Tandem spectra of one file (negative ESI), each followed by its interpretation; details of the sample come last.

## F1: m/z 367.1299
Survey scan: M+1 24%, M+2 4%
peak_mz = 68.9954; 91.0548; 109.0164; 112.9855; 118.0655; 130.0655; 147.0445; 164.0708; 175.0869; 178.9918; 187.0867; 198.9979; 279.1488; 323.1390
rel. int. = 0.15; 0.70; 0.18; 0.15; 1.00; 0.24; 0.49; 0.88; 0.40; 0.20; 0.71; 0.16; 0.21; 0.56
ann = -; C7H7-; C5H3NO2-•; -; C8H8N-; C9H8N-; C9H7O2-; C9H10NO2-; C10H11N2O-; -; C11H11N2O-; -; C18H19N2O- (C2O4 lost); C19H19N2O3- (CO2 lost)
Annotation: C20H19N2O5-; most likely C20H20N2O5 as [M-H]-. No structure assigned. Likely class: Carboxylic acids and derivatives. Observed at 7.9 min. Energy setting: 35.

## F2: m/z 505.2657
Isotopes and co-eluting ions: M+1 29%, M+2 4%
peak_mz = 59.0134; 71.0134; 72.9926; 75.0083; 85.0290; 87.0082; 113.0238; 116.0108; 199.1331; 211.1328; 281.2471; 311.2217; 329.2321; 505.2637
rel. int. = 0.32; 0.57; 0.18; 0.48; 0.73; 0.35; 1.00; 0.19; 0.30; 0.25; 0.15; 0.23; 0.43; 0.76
ann = C2H3O2-; C3H3O2-; C2HO3-; C2H3O3-; C4H5O2-; C3H3O3-; C5H5O3-; -; C11H19O3-; C12H19O3-; C18H33O2-; C18H31O4-; C18H33O5-; C24H41O11- precursor
Annotation: Ion formula C24H41O11-; adduct and structure open. Observed at 7.9 min. Energy setting: 35.

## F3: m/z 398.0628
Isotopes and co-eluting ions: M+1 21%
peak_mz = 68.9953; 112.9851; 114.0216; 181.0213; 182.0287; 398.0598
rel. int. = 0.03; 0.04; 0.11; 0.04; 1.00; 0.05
ann = -; C5H2FS-; -; -; C5H9FNO3S-; C16H14F2N3O5S- precursor
Annotation: C16H14F2N3O5S-; most likely C16H15F2N3O5S as [M-H]-. No structure assigned. Likely class: Benzimidazoles. Observed at 7.9 min. Energy setting: 35.
Structure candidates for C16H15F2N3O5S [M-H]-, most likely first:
- COc1ccnc(CS(=O)(=O)c2nc3ccc(OC(F)F)cc3[nH]2)c1OC, p=52%
- none of these, p=48%

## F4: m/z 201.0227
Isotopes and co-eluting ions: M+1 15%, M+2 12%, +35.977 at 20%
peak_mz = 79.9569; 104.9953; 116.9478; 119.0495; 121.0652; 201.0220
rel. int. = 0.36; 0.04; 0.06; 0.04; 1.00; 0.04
ann = -; -; -; -; C8H9O- (SO3 lost); C8H9O4S- precursor
Annotation: C8H9O4S-; most likely C8H10O4S as [M-H]-. No structure assigned. Likely class: Organic sulfuric acids and derivatives. Observed at 7.9 min. Energy setting: 35.
Structure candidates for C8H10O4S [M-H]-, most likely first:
- 4-ethylphenyl hydrogen sulfate, CCc1ccc(OS(=O)(=O)O)cc1, p=9%
- 2,4-dimethylphenyl hydrogen sulfate, Cc1ccc(OS(=O)(=O)O)c(C)c1, p=7%
- (3,4-dimethylphenyl) hydrogen sulfate, Cc1ccc(OS(=O)(=O)O)cc1C (in silico), p=6%
- 2,5-dimethylphenyl hydrogen sulfate, Cc1ccc(C)c(OS(=O)(=O)O)c1, p=5%
- none of these, p=73%

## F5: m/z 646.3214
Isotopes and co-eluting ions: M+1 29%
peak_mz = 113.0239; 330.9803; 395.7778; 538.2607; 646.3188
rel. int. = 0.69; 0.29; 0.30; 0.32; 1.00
ann = C5H5O3-; -; -; C25H41NNaO10-; C32H49NNaO11- precursor
Annotation: C32H49NNaO11-; most likely C32H51NO11 as [M+Na-2H]-. No structure assigned. Likely class: Steroids and steroid derivatives. Another ion of the same compound would help confirm this. Observed at 7.9 min. Energy setting: 35.

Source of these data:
Source: Homo sapiens
MS platform: Thermo Orbitrap Fusion Lumos Tribrid
Study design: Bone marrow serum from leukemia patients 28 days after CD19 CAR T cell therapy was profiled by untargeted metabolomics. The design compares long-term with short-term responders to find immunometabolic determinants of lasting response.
Sample: time: day 28 after CAR T infusion; method: reversed-phase negative; material: bone marrow serum; clinical group: leukemia, long-term responder to CD19 CAR T therapy; treatment: CD19 CAR T cell therapy
Study: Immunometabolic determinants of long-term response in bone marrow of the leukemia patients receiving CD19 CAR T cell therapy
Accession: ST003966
